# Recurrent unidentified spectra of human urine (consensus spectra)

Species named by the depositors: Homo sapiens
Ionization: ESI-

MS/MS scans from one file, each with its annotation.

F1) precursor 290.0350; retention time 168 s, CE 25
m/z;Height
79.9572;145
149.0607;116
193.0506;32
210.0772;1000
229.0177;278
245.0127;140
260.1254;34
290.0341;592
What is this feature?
Ion C10H12NO7S-, likely [M-H]- of C10H13NO7S; structure open.
Fragment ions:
149.0607 = C9H9O2-
210.0772 = C10H12NO4- (loss of SO3)
229.0177 = C9H9O5S- (loss of CH3NO2)
245.0127 = C9H9O6S- (loss of CH3NO)
290.0341 = precursor

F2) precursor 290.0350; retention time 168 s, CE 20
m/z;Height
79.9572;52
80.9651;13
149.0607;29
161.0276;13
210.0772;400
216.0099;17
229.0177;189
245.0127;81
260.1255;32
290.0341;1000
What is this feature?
Ion C10H12NO7S-, likely [M-H]- of C10H13NO7S; structure open.
Fragment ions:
149.0607 = C9H9O2-
210.0772 = C10H12NO4- (loss of SO3)
229.0177 = C9H9O5S- (loss of CH3NO2)
245.0127 = C9H9O6S- (loss of CH3NO)
290.0341 = precursor

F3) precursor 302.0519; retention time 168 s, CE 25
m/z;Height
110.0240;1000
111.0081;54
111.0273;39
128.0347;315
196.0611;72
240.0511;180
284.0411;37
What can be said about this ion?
Ion C11H12NO9-, likely [M-H]- of C11H13NO9; structure open.
Fragment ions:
110.0240 = C5H4NO2-
111.0081 = C5H3O3-
128.0347 = C5H6NO3-
196.0611 = C9H10NO4-
240.0511 = C10H10NO6- (loss of CH2O3)
Ranked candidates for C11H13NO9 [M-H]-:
O=C(O)CCC(C(=O)O)N1C(=O)CC(O)(CC(=O)O)C1=O, p=12%
O=C(O)C=C(CC(=O)NC(CCC(=O)O)C(=O)O)C(=O)O (in silico), p=11%
not listed, p=77%

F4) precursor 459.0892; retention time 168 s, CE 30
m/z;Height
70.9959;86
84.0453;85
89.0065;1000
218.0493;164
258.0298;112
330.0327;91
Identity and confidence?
No confident match or formula.

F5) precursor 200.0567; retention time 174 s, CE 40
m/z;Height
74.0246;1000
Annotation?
Ion C8H10NO5-, likely [M-H]- of C8H11NO5; structure open.
Fragment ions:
74.0246 = C2H4NO2-

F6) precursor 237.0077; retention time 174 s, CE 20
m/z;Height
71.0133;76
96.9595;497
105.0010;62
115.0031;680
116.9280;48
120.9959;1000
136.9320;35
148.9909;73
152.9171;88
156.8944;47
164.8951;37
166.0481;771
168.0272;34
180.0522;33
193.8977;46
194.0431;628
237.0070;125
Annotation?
Composition C7H9O7S-; not identified further.
Fragment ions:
71.0133 = C3H3O2-
96.9595 = HO4S-
105.0010 = C3H5O2S-
115.0031 = C4H3O4-
120.9959 = C3H5O3S-
148.9909 = C4H5O4S- (loss of C3H4O3)
237.0070 = precursor

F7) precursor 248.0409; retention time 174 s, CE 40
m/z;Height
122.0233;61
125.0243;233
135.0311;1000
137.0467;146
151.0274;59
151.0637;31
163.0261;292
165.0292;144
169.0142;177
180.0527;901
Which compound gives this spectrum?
Best formula C8H11NO8 as [M-H]-; not identified further.
Fragment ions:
125.0243 = C6H5O3-
135.0311 = C4H7O5-
163.0261 = C5H7O6- (loss of C3H3NO2)
169.0142 = C7H5O5- (loss of CH5NO3)

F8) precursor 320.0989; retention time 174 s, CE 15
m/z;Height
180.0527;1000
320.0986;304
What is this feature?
Best formula C12H19NO9 as [M-H]-; not identified further.
Fragment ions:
180.0527 = C5H10NO6-
320.0986 = precursor

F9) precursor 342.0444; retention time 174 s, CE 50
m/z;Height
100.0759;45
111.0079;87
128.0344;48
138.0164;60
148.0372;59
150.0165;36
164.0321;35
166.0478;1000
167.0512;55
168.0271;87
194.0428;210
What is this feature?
Ion C11H13NNaO10-, likely [M+Na-2H]- of C11H15NO10; structure open. Likely class: Carboxylic acids and derivatives. Another ion of the same compound would help confirm this.
Fragment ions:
100.0759 = C5H10NO-
111.0079 = C5H3O3-
128.0344 = C5H6NO3-
138.0164 = C4H5NNaO3-
148.0372 = C6H7NNaO2-
166.0478 = C6H9NNaO3-
168.0271 = C5H7NNaO4-
194.0428 = C7H9NNaO4-

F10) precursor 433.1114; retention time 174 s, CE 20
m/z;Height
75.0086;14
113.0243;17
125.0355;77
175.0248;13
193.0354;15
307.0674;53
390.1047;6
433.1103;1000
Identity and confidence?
Composition C16H21N2O12-; not identified further.
Fragment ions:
75.0086 = C2H3O3-
113.0243 = C5H5O3-
125.0355 = C5H5N2O2-
175.0248 = C6H7O6-
193.0354 = C6H9O7-
307.0674 = C11H15O10-
390.1047 = C15H20NO11- (loss of HNCO)
433.1103 = precursor

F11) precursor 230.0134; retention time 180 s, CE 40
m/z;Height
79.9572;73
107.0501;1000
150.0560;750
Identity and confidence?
Ion C8H8NO5S-, likely [M-H]- of C8H9NO5S; structure open.
Fragment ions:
107.0501 = C7H7O-
150.0560 = C8H8NO2- (loss of SO3)
Ranked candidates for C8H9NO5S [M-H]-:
NC(=O)Cc1cccc(OS(=O)(=O)O)c1 (in silico), p=18%
NC(=O)Cc1ccccc1OS(=O)(=O)O (in silico), p=5%
not listed, p=77%

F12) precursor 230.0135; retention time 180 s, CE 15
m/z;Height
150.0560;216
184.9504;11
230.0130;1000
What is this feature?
Ion C8H8NO5S-, likely [M-H]- of C8H9NO5S; structure open.
Fragment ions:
150.0560 = C8H8NO2- (loss of SO3)
230.0130 = precursor
Ranked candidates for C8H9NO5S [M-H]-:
Paracetamol sulfate, CC(=O)Nc1ccc(OS(=O)(=O)O)cc1, p=32%
3-acetyl-5-amino-2-hydroxybenzenesulfonic acid, CC(=O)c1cc(N)cc(S(=O)(=O)O)c1O, p=3%
not listed, p=65%

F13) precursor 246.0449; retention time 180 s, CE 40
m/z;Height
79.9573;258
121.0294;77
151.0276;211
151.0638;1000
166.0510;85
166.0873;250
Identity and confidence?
Level 4: C9H13NO5S | [M-H]-.
Fragment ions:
121.0294 = C7H5O2-
151.0276 = C7H5NO3-•
151.0638 = C8H9NO2-•
166.0510 = C8H8NO3- (loss of CH4O2S)
166.0873 = C9H12NO2- (loss of SO3)

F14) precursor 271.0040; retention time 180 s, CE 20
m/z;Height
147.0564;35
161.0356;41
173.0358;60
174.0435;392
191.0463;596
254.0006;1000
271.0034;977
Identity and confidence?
Ion C9H7N2O6S-, likely [M-H]- of C9H8N2O6S; structure open.
Fragment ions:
161.0356 = C8H5N2O2-
173.0358 = C9H5N2O2- (loss of H2O4S)
174.0435 = C9H6N2O2-•
191.0463 = C9H7N2O3- (loss of SO3)
254.0006 = C9H6N2O5S-•
271.0034 = precursor

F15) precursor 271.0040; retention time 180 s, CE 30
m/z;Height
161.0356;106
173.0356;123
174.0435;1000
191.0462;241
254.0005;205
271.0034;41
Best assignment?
Ion C9H7N2O6S-, likely [M-H]- of C9H8N2O6S; structure open.
Fragment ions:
161.0356 = C8H5N2O2-
173.0356 = C9H5N2O2- (loss of H2O4S)
174.0435 = C9H6N2O2-•
191.0462 = C9H7N2O3- (loss of SO3)
254.0005 = C9H6N2O5S-•
271.0034 = precursor

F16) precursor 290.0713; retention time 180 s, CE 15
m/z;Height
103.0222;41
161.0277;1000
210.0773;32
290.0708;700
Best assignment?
Ion C11H16NO6S-, likely [M-H]- of C11H17NO6S; structure open.
Fragment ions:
103.0222 = C4H7OS-
161.0277 = C6H9O3S-
290.0708 = precursor

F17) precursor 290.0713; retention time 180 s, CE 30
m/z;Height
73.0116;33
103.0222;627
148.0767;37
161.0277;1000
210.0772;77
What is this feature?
Ion C11H16NO6S-, likely [M-H]- of C11H17NO6S; structure open.
Fragment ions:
103.0222 = C4H7OS-
161.0277 = C6H9O3S-
210.0772 = C10H12NO4- (loss of CH4O2S)

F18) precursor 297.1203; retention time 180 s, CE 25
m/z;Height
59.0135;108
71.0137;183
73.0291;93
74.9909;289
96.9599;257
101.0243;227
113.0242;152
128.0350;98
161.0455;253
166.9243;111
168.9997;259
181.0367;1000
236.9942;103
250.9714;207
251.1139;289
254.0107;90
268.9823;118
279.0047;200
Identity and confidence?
Composition C11H21O9-; not identified further.
Fragment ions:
59.0135 = C2H3O2-
71.0137 = C3H3O2-
73.0291 = C3H5O2-
101.0243 = C4H5O3-
113.0242 = C5H5O3-
161.0455 = C6H9O5-
168.9997 = C3H5O8-
181.0367 = C5H9O7-
251.1139 = C10H19O7- (loss of CH2O2)

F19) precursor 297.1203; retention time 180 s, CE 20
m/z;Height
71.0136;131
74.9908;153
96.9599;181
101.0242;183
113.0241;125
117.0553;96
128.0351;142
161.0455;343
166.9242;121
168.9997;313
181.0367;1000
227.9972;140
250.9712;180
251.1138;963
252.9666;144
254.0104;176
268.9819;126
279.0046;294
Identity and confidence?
Composition C11H21O9-; not identified further.
Fragment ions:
71.0136 = C3H3O2-
101.0242 = C4H5O3-
113.0241 = C5H5O3-
117.0553 = C5H9O3-
161.0455 = C6H9O5-
168.9997 = C3H5O8-
181.0367 = C5H9O7-
251.1138 = C10H19O7- (loss of CH2O2)

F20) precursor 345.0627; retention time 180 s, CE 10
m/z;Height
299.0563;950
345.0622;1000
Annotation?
Composition C17H13O8-; not identified further.
Fragment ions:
299.0563 = C16H11O6- (loss of CH2O2)
345.0622 = precursor

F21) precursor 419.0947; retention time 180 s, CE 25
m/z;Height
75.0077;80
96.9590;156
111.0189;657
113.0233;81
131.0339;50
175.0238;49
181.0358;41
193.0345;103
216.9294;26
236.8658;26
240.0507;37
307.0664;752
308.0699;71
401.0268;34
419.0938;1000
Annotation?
Composition C15H19N2O12-; not identified further.
Fragment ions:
75.0077 = C2H3O3-
111.0189 = C4H3N2O2-
131.0339 = C5H7O4-
175.0238 = C6H7O6-
181.0358 = C5H9O7-
193.0345 = C6H9O7-
240.0507 = C10H10NO6-
307.0664 = C11H15O10-
419.0938 = precursor

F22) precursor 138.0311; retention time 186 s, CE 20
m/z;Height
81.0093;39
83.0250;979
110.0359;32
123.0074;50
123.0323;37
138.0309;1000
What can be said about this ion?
Ion C5H4N3O2-, likely [M-H]- of C5H5N3O2; structure open.
Fragment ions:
83.0250 = C3H3N2O- (loss of C2HNO)
138.0309 = precursor

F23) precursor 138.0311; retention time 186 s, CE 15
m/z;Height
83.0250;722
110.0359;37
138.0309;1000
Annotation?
Ion C5H4N3O2-, likely [M-H]- of C5H5N3O2; structure open.
Fragment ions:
83.0250 = C3H3N2O- (loss of C2HNO)
110.0359 = C4H4N3O- (loss of CO)
138.0309 = precursor

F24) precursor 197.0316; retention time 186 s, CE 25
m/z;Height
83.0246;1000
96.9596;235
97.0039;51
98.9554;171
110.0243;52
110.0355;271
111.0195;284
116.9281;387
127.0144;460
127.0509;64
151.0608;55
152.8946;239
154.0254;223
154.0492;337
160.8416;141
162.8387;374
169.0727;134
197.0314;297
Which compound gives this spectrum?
Ion C6H5N4O4-, likely [M-H]- of C6H6N4O4; structure open.
Fragment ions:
83.0246 = C3H3N2O-
97.0039 = C3HN2O2-
110.0243 = C5H4NO2- (loss of CHN3O2)
110.0355 = C4H4N3O- (loss of C2HNO3)
111.0195 = C4H3N2O2- (loss of C2H2N2O2)
127.0144 = C4H3N2O3- (loss of C2H2N2O)
154.0254 = C5H4N3O3- (loss of HNCO)
197.0314 = precursor

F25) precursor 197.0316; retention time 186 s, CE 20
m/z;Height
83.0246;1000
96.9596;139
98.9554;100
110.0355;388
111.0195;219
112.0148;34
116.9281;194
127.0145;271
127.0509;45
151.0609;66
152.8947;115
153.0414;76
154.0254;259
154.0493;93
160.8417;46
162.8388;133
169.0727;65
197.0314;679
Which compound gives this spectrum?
Ion C6H5N4O4-, likely [M-H]- of C6H6N4O4; structure open.
Fragment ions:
83.0246 = C3H3N2O-
110.0355 = C4H4N3O- (loss of C2HNO3)
111.0195 = C4H3N2O2- (loss of C2H2N2O2)
127.0145 = C4H3N2O3- (loss of C2H2N2O)
153.0414 = C5H5N4O2- (loss of CO2)
154.0254 = C5H4N3O3- (loss of HNCO)
197.0314 = precursor

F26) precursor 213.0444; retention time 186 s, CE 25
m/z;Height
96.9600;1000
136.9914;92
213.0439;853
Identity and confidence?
Ion C6H13O6S-, likely [M-H]- of C6H14O6S; structure open.
Fragment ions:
96.9600 = HO4S-
136.9914 = C3H5O4S- (loss of C3H8O2)
213.0439 = precursor

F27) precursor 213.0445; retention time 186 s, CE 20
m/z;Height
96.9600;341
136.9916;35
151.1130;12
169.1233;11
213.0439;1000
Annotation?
Ion C6H13O6S-, likely [M-H]- of C6H14O6S; structure open.
Fragment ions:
96.9600 = HO4S-
136.9916 = C3H5O4S- (loss of C3H8O2)
213.0439 = precursor

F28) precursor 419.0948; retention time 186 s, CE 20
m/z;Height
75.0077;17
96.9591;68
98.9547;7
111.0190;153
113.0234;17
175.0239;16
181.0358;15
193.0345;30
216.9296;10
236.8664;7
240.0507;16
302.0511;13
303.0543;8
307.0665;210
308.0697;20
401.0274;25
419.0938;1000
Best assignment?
Composition C15H19N2O12-; not identified further.
Fragment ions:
75.0077 = C2H3O3-
111.0190 = C4H3N2O2-
175.0239 = C6H7O6-
181.0358 = C5H9O7-
193.0345 = C6H9O7-
240.0507 = C10H10NO6-
302.0511 = C11H12NO9-
307.0665 = C11H15O10-
419.0938 = precursor

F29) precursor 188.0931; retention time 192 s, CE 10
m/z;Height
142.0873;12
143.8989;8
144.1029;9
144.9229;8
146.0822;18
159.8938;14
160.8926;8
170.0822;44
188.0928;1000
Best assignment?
Composition C8H14NO4-; not identified further.
Fragment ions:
142.0873 = C7H12NO2- (loss of CH2O2)
144.1029 = C7H14NO2- (loss of CO2)
146.0822 = C6H12NO3- (loss of C2H2O)
170.0822 = C8H12NO3- (loss of H2O)
188.0928 = precursor
